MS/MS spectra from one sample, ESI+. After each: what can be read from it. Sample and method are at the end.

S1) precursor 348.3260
{69.0704, 44} = C5H9+
{81.0706, 23} = C6H9+
{86.0968, 103} = C5H12N+
{94.0017, 23}
{112.0759, 107} = C6H10NO+
{348.3257, 999} = C23H42NO+ precursor
Annotation: Composition C23H42NO+; not identified further. It comes off at 437 s.

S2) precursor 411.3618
{57.0704, 99} = C4H9+
{69.0705, 106} = C5H9+
{83.0862, 115} = C6H11+
{95.0861, 322} = C7H11+
{109.1014, 506} = C8H13+
{111.0807, 428} = C7H11O+
{119.0858, 109} = C9H11+
{121.1018, 123} = C9H13+
{123.1169, 245} = C9H15+
{125.0963, 221} = C8H13O+
{133.1010, 473} = C10H13+
{135.1166, 128} = C10H15+
{137.1327, 86} = C10H17+
{147.1167, 115} = C11H15+
{157.1016, 81} = C12H13+
{159.1171, 160} = C12H15+
{161.1330, 98} = C12H17+
{163.1125, 86} = C11H15O+
{171.1165, 93} = C13H15+
{175.1478, 84} = C13H19+
{185.1325, 228} = C14H17+
{187.1482, 111} = C14H19+
{201.1644, 89} = C15H21+
{289.2519, 325} = C20H33O+
{301.2931, 89}
{317.2826, 92}
{393.3510, 295} = C29H45+ (loss of H2O)
{411.3619, 999} = C29H47O+ precursor
Annotation: Composition C29H47O+; not identified further. It comes off at 436 s.

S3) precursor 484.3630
{67.0549, 736} = C5H7+
{69.0704, 241} = C5H9+
{79.0548, 298} = C6H7+
{81.0704, 949} = C6H9+
{83.0861, 204} = C6H11+
{85.0289, 136} = C4H5O2+
{91.0547, 168} = C7H7+
{93.0703, 568} = C7H9+
{95.0860, 999} = C7H11+
{97.1016, 179} = C7H13+
{105.0702, 195} = C8H9+
{107.0858, 450} = C8H11+
{109.1014, 542} = C8H13+
{119.0857, 144} = C9H11+
{121.1013, 899} = C9H13+
{123.1169, 258} = C9H15+
{133.1012, 236} = C10H13+
{135.1168, 603} = C10H15+
{147.1167, 218} = C11H15+
{149.1325, 251} = C11H17+
{161.1323, 268} = C12H17+
{163.1479, 156} = C12H19+
{175.1481, 243} = C13H19+
{191.1793, 181} = C14H23+
{205.1948, 133} = C15H25+
{287.2730, 428} = C21H35+
{347.2941, 250} = C23H39O2+
{407.3152, 172} = C25H43O4+ (loss of C2H7NO2)
Annotation: Ion C27H50NO6+, likely [M+NH4]+ of C27H46O6; structure open. It comes off at 429 s.
Chance of each structure for C27H46O6 [M+NH4]+: CCCCCC=CCC=CCCCCCCCC(CC(COC(C)=O)OC(C)=O)OC(C)=O (in silico) (0.06); CC(=O)OCCC(CCCC1(C)C(C)CCC2(C)C(COC(C)=O)CCCC12)COC(C)=O (in silico) (0.03); other (0.91)

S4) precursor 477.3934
{57.0706, 384} = C4H9+
{69.0705, 187} = C5H9+
{71.0862, 408} = C5H11+
{81.0704, 196} = C6H9+
{83.0860, 241} = C6H11+
{85.1017, 277} = C6H13+
{95.0860, 182} = C7H11+
{97.1015, 218} = C7H13+
{105.0705, 95} = C8H9+
{109.0654, 121} = C7H9O+
{109.1018, 135} = C8H13+
{111.1174, 100} = C8H15+
{123.0810, 139} = C8H11O+
{125.0599, 200} = C7H9O2+
{127.0754, 497} = C7H11O2+
{137.0602, 114} = C8H9O2+
{139.0753, 999} = C8H11O2+
{151.0758, 144} = C9H11O2+
{177.0907, 233} = C11H13O2+
{207.1385, 83} = C13H19O2+
{301.2900, 111} = C22H37+
{319.2978, 145}
{347.3309, 93} = C24H43O+
{399.3628, 98} = C28H47O+ (loss of C2H6O3)
{417.3716, 246} = C28H49O2+ (loss of C2H4O2)
{427.3582, 85} = C29H47O2+ (loss of CH6O2)
{445.3677, 865} = C29H49O3+ (loss of CH4O)
{477.3978, 303} = C30H53O4+ precursor
Annotation: Composition C30H53O4+; not identified further. It comes off at 432 s.

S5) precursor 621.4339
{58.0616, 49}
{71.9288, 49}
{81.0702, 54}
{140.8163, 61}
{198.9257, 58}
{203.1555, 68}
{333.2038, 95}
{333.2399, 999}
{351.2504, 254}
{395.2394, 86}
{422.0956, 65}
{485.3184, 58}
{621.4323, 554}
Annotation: Unassigned. It comes off at 431 s.

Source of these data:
Species: Homo sapiens
Instrument: Q Exactive
Treatment: anti-inflammatory diet
Extract: methanol-water (1:1)
Clinical group: rheumatoid arthritis
Material: feces
Method: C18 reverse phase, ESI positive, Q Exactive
Time: visit T1
Title: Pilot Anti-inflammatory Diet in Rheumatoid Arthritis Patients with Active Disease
